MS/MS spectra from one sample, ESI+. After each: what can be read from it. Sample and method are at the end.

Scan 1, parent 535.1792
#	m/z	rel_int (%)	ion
1	151.0393	3	C8H7O3+
2	153.0543	1
3	169.7937	1
4	176.0445	2
5	181.0475	1
6	202.0602	3	C10H11NaO3+•
7	203.0527	32	C6H12NaO6+
8	325.1038	4
9	343.1178	12	C19H19O6+ loss of C5H13NaO6
10	355.1148	2
11	373.1279	2	C18H22NaO7+ loss of C6H10O5
12	505.1657	1
13	535.1789	100	precursor
Interpretation: C24H32NaO12+; most likely C24H32O12 as [M+Na]+. No structure assigned. Elutes at 3.6 min.

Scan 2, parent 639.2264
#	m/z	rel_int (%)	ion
1	185.0419	2	C6H10NaO5+
2	201.0366	4	C6H10NaO6+
3	203.0525	12	C6H12NaO6+
4	205.0477	3	C9H10NaO4+
5	232.0709	6	C11H13NaO4+•
6	233.0781	5	C11H14NaO4+
7	250.0567	2
8	250.0811	21	C11H15NaO5+•
9	251.0890	9	C11H16NaO5+
10	281.1006	2	C12H18NaO6+
11	429.1520	29	C21H26NaO8+
12	459.1632	4	C22H28NaO9+ loss of C6H12O6
13	479.4925	1
14	639.2260	100	precursor
Interpretation: C28H40NaO15+; most likely C28H40O15 as [M+Na]+. No structure assigned. Elutes at 3.7 min.
Structure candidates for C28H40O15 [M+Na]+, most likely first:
14% COc1cc(C(OC2OC(CO)C(O)C(O)C2O)C(CO)Oc2c(OC)cc(CC(O)CO)cc2OC)cc(OC)c1O (in silico)
3% COc1cc(C(OC2OC(CO)C(O)C(O)C2O)C(CO)Oc2c(OC)cc(C(O)CCO)cc2OC)cc(OC)c1O (in silico)
3% COc1cc(C(O)C(COC2OC(CO)C(O)C(O)C2O)Oc2c(OC)cc(CC(O)CO)cc2OC)cc(OC)c1O (in silico)
80% not listed

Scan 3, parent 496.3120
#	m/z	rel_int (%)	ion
1	71.0500	17	C4H7O+
2	93.0704	34	C7H9+
3	95.0861	15	C7H11+
4	131.0858	35	C10H11+
5	141.0914	11	C8H13O2+
6	147.1167	27	C11H15+
7	149.0965	31	C10H13O+
8	159.1017	22	C8H15O3+
9	165.1275	32	C11H17O+
10	167.1067	24	C10H15O2+
11	205.1582	19
12	217.1588	56	C15H21O+
13	235.1693	100	C15H23O2+
14	253.1803	45	C15H25O3+
Interpretation: C23H46NO10+; most likely C23H42O10 as [M+NH4]+. No structure assigned. Elutes at 3.6 min.

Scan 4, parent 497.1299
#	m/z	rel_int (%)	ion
1	83.0498	4	C5H7O+
2	85.0290	2
3	93.0339	4
4	97.0289	3
5	109.0288	4	C6H5O2+
6	111.0446	5	C6H7O2+
7	121.0287	20	C7H5O2+
8	127.0394	3
9	139.0392	37	C7H7O3+
10	157.0497	6	C7H9O4+
11	179.0340	100	C9H7O4+
12	265.0712	2
13	283.0814	6	C13H15O7+
14	301.0928	3
Interpretation: Composition C22H25O13+; not identified further. Elutes at 3.6 min.

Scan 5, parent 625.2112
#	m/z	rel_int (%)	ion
1	55.0238	3
2	169.8971	4
3	203.0527	12	C6H12NaO6+
4	205.0469	11	C9H10NaO4+
5	266.0756	7
6	267.0848	10	C11H16NaO6+
7	270.9011	5
8	415.1380	15	C20H24NaO8+
9	420.7041	7
10	621.9277	5
11	625.2108	100	precursor
Interpretation: C27H38NaO15+; most likely C27H38O15 as [M+Na]+. No structure assigned. Elutes at 3.3 min.
Structure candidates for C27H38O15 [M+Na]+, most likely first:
16% COc1cc(C(OC2OC(CO)C(O)C(O)C2O)C(CO)Oc2c(OC)cc(C(O)C(O)CO)cc2OC)ccc1O (in silico)
84% not listed

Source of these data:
Species: Liatris spicata
MS platform: Orbitrap Fusion
Sample: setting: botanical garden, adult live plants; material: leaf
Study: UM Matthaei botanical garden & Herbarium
